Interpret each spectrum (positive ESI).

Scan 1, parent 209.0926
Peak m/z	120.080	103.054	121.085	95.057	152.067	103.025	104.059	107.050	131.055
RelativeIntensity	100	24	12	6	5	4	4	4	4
ion	C8H10N+	C8H7+	-	-	-	-	-	-	-
Assignment: Likely formula C10H12N2O3 ([M+H]+, ion C10H13N2O3+). Class: Carboxylic acids and derivatives. (p = 0.94). Retention time: 2.5 min.
Chance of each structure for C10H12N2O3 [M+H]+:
  N-carbamoylphenylalanine, NC(=O)NC(Cc1ccccc1)C(=O)O (46%)
  something else (54%)

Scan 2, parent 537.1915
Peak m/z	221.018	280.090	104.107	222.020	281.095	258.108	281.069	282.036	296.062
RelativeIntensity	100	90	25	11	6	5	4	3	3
ion	-	C8H20NNaO6P+	C5H14NO+	-	-	-	-	-	-
Assignment: Ion formula C16H40N2NaO12P2+; adduct and structure open. Class: Glycerophospholipids. (p = 0.97). Retention time: 0.6 min.

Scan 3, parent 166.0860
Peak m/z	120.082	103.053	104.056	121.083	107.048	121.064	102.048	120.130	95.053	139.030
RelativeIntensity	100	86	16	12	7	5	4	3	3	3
ion	C8H10N+ phenylalanine immonium	C8H7+	-	-	C7H7O+	C8H9O+	-	-	-	-
Assignment: Best structure, with high confidence: Phenylalanine, NC(Cc1ccccc1)C(=O)O (C9H11NO2, [M+H]+). (p = 0.92). Retention time: 0.5 min.
Chance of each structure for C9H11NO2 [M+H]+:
  Phenylalanine, NC(Cc1ccccc1)C(=O)O (92%)
  something else (8%)

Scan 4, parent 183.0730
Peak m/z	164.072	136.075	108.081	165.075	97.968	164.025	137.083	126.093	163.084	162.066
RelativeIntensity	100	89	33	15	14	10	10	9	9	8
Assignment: Not annotated. Retention time: 3.5 min.

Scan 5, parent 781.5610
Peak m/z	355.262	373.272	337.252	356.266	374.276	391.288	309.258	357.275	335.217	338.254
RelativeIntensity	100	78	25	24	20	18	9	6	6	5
ion	C24H35O2+	C24H37O3+	C24H33O+	-	-	C24H39O4+	C23H33+	C24H37O2+	-	-
Assignment: Ion formula C48H77O8+; adduct and structure open. Class: Steroids and steroid derivatives. (p = 1.00). Retention time: 5.3 min.

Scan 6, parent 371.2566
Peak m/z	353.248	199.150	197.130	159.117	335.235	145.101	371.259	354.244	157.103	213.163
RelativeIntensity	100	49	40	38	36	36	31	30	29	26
ion	C24H33O2+	C15H19+	C15H17+	C12H15+	C24H31O+	C11H13+	C24H35O3+ precursor	-	C12H13+	C16H21+
Assignment: Ion formula C24H35O3+; adduct and structure open. Class: Steroids and steroid derivatives. (p = 1.00). Retention time: 4.8 min.

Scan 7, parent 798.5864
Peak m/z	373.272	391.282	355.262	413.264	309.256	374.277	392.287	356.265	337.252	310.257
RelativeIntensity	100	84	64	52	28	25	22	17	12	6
ion	C24H37O3+	C24H39O4+	C24H35O2+	C26H37O4+	C23H33+	-	-	-	C24H33O+	-
Assignment: Ion formula C48H80NO8+; adduct and structure open. Another ion of the same compound would help confirm this. (p = 0.90). Retention time: 5.4 min.

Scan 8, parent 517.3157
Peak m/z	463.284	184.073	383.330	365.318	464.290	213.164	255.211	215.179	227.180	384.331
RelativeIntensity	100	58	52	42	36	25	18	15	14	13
ion	C27H43O4S+	-	C24H47OS+	-	-	C16H21+	-	C16H23+	-	-
Assignment: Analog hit: 5beta-Cholestane-3alpha,7alpha,12alpha,26-tetrol | CC(CO)CCCC(C)C1CCC2C3C(O)CC4CC(O)CCC4(C)C3CC(O)C12C | [M+H]+ | delta +79.9568 | +O3S. So [M+H]+ of C27H48O7S. Treat the relationship as a lead only. Retention time: 5.4 min.

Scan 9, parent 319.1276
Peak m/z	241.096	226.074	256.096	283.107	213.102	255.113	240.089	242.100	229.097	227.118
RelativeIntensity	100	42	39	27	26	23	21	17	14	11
ion	C14H13N2O2+	-	C15H14NO3+	C16H15N2O3+	C13H13N2O+	C15H15N2O2+	-	-	C13H13N2O2+	C14H15N2O+
Assignment: Likely formula C16H18N2O5 ([M+H]+, ion C16H19N2O5+). (p = 0.94). Retention time: 3.3 min.
Chance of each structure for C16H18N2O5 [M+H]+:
  C=CC1=C(C)C(O)(C=C2NC(=O)C(CCC(=O)O)=C2C)NC1=O (10%)
  C=CC1=C(C)C(=O)NC1(O)C=C1NC(=O)C(CCC(=O)O)=C1C (8%)
  C=CC1=C(C)C(=O)NC1=CC1(O)NC(=O)C(CCC(=O)O)=C1C (5%)
  something else (77%)

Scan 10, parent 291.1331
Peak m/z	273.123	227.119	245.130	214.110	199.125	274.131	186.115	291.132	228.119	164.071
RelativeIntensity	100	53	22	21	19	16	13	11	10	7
ion	C15H17N2O3+	C14H15N2O+	C14H17N2O2+	-	-	-	-	C15H19N2O4+ precursor	-	C9H10NO2+
Assignment: Likely formula C15H18N2O4 ([M+H]+, ion C15H19N2O4+). (p = 0.90). Retention time: 0.9 min.

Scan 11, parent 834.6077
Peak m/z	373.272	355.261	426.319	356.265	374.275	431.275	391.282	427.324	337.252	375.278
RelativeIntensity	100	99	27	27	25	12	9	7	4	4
ion	C24H37O3+	C24H35O2+	-	-	-	-	C24H39O4+	-	-	-
Assignment: Ion formula C48H84NO10+; adduct and structure open. (p = 0.97). Retention time: 5.0 min.

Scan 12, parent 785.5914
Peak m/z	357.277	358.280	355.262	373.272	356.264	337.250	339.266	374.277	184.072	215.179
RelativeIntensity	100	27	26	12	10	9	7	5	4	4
ion	C24H37O2+	-	C24H35O2+	C24H37O3+	-	C24H33O+	C24H35O+	-	-	-
Assignment: Ion formula C48H81O8+; adduct and structure open. (p = 1.00). Retention time: 5.7 min.
Chance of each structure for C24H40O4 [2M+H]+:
  Deoxycholic acid, CC(CCC(=O)O)C1CCC2C3CCC4CC(O)CCC4(C)C3CC(O)C12C (30%)
  ChenoDeoxyCholic acid, CC(CCC(=O)O)C1CCC2C3C(O)CC4CC(O)CCC4(C)C3CCC12C (13%)
  Hyodeoxycholic acid, CC(CCC(=O)O)C1CCC2C3CC(O)C4CC(O)CCC4(C)C3CCC12C (5%)
  CC(CCC(=O)O)C1CCC2C3CCC4CC(O)CCC4(C)C3C(O)CC12C (4%)
  1beta,3alpha-Dihydroxy-5beta-cholan-24-oic Acid, CC(CCC(=O)O)C1CCC2C3CCC4CC(O)CC(O)C4(C)C3CCC12C (3%)
  something else (45%)

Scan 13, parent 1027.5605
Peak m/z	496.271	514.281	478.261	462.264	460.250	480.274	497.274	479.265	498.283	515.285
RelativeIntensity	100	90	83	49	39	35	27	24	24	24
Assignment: Ion formula C52H87N2O14S2+; adduct and structure open. (p = 0.99). Retention time: 3.8 min.

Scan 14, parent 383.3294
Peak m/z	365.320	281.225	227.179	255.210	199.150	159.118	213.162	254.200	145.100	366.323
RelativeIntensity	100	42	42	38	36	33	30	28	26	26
ion	C27H41+	C21H29+	C17H23+	C19H27+	-	C12H15+	C16H21+	-	C11H13+	-
Assignment: Ion formula C27H43O+; adduct and structure open. Class: Steroids and steroid derivatives. (p = 1.00). Retention time: 5.5 min.

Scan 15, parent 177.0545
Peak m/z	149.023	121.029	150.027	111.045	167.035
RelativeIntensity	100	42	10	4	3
ion	C8H5O3+	C7H5O2+	-	-	-
Assignment: Ion formula C10H9O3+; adduct and structure open. Class: Benzene and substituted derivatives. (p = 0.99). Retention time: 4.9 min.

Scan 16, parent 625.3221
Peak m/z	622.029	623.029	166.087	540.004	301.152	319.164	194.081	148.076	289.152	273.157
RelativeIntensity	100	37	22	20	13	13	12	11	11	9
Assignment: Not annotated. Retention time: 3.7 min.

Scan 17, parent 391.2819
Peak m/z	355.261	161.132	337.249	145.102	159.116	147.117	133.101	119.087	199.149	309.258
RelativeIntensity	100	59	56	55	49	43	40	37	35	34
ion	C24H35O2+	C12H17+	C24H33O+	C11H13+	C12H15+	C11H15+	C10H13+	-	C15H19+	C23H33+
Assignment: Ion formula C24H39O4+; adduct and structure open. (p = 0.91). Retention time: 5.5 min.

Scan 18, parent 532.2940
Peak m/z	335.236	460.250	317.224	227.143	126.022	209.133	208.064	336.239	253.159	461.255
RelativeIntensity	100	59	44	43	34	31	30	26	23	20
ion	-	C26H38NO4S+	C24H29+	C16H19O+	C2H8NO3S+	-	C7H14NO4S+	-	-	-
Assignment: Likely formula C26H45NO8S ([M+H]+, ion C26H46NO8S+). Class: Steroids and steroid derivatives. (p = 0.98). Retention time: 3.5 min.
Chance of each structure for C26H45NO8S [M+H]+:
  CC(CCC(=O)NCCS(=O)(=O)O)C1CCC2(O)C3C(O)CC4CC(O)CC(O)C4(C)C3CCC12C (4%)
  CC(CCC(=O)NCCS(=O)(=O)O)C1CCC2C3C(O)C(O)C4CC(O)CCC4(C)C3CC(O)C12C (in silico) (3%)
  CC(CCC(=O)NCCS(=O)(=O)O)C1CCC2C3C(O)CC4CC(O)CC(O)C4(C)C3CC(O)C12C (in silico) (3%)
  something else (90%)

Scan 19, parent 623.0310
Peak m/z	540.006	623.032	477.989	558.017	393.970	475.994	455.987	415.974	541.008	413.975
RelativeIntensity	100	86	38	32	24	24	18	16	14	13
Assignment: No annotation. Retention time: 3.0 min.

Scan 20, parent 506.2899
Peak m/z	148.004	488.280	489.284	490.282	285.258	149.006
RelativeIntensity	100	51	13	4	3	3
ion	-	C26H43NNaO4S+	-	-	-	-
Assignment: Likely formula C26H45NO5S ([M+Na]+, ion C26H45NNaO5S+). Class: Steroids and steroid derivatives. (p = 1.00). Retention time: 5.2 min.
Chance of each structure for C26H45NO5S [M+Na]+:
  CC(CCC(=O)NCCS(=O)(=O)O)C1CCC2C3C(O)CC4CCCCC4(C)C3CCC12C (8%)
  CC(CCC(=O)NCCS(=O)(=O)O)C1CCC2C3CCC4CC(O)CCC4(C)C3CC(C)C12 (4%)
  something else (88%)

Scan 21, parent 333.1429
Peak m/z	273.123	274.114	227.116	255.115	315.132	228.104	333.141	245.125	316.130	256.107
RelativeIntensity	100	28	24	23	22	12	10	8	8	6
ion	C15H17N2O3+	-	C14H15N2O+	C15H15N2O2+	C17H19N2O4+	C14H14NO2+	C17H21N2O5+ precursor	-	-	-
Assignment: Ion formula C17H21N2O5+; adduct and structure open. (p = 0.99). Retention time: 3.0 min.
Chance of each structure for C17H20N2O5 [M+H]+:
  CC1=C(CCC(=O)O)C(=O)NC1=Cc1[nH]cc(CCC(=O)O)c1C (in silico) (6%)
  CCC1=C(C)C(=O)NC1=Cc1[nH]c(C(=O)O)c(CCC(=O)O)c1C (5%)
  something else (89%)

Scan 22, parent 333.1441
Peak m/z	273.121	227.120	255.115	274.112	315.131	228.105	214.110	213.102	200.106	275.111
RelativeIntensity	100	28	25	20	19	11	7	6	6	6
ion	C15H17N2O3+	C14H15N2O+	C15H15N2O2+	-	C17H19N2O4+	-	-	C13H13N2O+	C13H14NO+	-
Assignment: Ion formula C17H21N2O5+; adduct and structure open. (p = 0.99). Retention time: 2.3 min.
Chance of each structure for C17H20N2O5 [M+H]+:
  CC1=C(CCC(=O)O)C(=O)NC1=Cc1[nH]cc(CCC(=O)O)c1C (in silico) (6%)
  CCC1=C(C)C(=O)NC1=Cc1[nH]c(C(=O)O)c(CCC(=O)O)c1C (5%)
  something else (89%)

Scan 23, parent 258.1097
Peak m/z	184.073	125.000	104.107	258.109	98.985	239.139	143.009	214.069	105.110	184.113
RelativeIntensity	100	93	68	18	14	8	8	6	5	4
ion	C5H15NO4P+	C2H6O4P+	C5H14NO+	C8H21NO6P+ precursor	H4O4P+	-	C2H8O5P+	-	-	-
Assignment: Ion formula C8H21NO6P+; adduct and structure open. (p = 1.00). Retention time: 0.9 min.

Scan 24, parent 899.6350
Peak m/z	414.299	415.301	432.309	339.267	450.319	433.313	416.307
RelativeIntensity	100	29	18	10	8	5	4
ion	C26H40NO3+	-	C26H42NO4+	-	-	-	-
Assignment: Ion formula C52H87N2O10+; adduct and structure open. Class: Steroids and steroid derivatives. (p = 1.00). Retention time: 5.1 min.
Chance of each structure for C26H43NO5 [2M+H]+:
  Glycoursodeoxycholic acid, CC(CCC(=O)NCC(=O)O)C1CCC2C3C(O)CC4CC(O)CCC4(C)C3CCC12C (30%)
  glycodeoxycholic acid, CC(CCC(=O)NCC(=O)O)C1CCC2C3CCC4CC(O)CCC4(C)C3CC(O)C12C (6%)
  Glycohyodeoxycholic acid, CC(CCC(=O)NCC(=O)O)C1CCC2C3CC(O)C4CC(O)CCC4(C)C3CCC12C (5%)
  something else (59%)

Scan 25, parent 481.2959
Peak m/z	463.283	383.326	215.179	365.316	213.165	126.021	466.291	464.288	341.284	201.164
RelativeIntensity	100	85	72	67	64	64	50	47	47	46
ion	C27H43O4S+	C27H43O+	C16H23+	-	-	-	-	-	-	C15H21+
Assignment: The ion is best explained as C27H45O5S+. Retention time: 5.4 min.

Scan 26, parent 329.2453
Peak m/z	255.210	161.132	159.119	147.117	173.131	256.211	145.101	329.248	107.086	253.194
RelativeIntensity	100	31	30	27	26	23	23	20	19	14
ion	C19H27+	C12H17+	-	C11H15+	C13H17+	-	C11H13+	C22H33O2+ precursor	C8H11+	C19H25+
Assignment: Ion formula C22H33O2+; adduct and structure open. Class: Steroids and steroid derivatives. (p = 1.00). Retention time: 5.2 min.

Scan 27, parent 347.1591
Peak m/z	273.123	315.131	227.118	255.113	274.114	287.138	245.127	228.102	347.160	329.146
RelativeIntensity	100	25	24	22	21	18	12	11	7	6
ion	C15H17N2O3+	C17H19N2O4+	C14H15N2O+	C15H15N2O2+	-	C16H19N2O3+	C14H17N2O2+	C14H14NO2+	C18H23N2O5+ precursor	C18H21N2O4+
Assignment: Likely formula C18H22N2O5 ([M+H]+, ion C18H23N2O5+). (p = 0.94). Retention time: 3.8 min.

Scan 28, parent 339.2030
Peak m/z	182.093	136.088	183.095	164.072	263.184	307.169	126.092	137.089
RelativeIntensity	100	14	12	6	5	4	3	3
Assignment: Unknown. Retention time: 3.1 min.

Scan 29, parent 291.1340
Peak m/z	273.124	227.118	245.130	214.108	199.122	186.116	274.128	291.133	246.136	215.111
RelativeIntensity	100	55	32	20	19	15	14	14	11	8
ion	C15H17N2O3+	C14H15N2O+	C14H17N2O2+	C10H16NO4+	C13H15N2+	-	-	C15H19N2O4+ precursor	-	-
Assignment: Likely formula C15H18N2O4 ([M+H]+, ion C15H19N2O4+). (p = 0.90). Retention time: 1.6 min.

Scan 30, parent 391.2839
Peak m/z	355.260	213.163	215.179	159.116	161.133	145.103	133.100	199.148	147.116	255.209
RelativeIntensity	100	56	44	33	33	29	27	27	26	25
ion	C24H35O2+	C16H21+	C16H23+	C12H15+	C12H17+	C11H13+	C10H13+	C15H19+	C11H15+	C19H27+
Assignment: cholic acid, C24H40O5, [M+H-H2O]+, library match (level 2). SMILES C12CCC(C(C)CCC(=O)O)C1(C)C(O)CC1C2C(O)CC2CC(O)CCC21C. Compound class: Lipids and lipid-like molecules / Steroids and steroid derivatives. Retention time: 5.1 min.

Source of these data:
Source given for the study: animalia
Instrument: maXis
Preparation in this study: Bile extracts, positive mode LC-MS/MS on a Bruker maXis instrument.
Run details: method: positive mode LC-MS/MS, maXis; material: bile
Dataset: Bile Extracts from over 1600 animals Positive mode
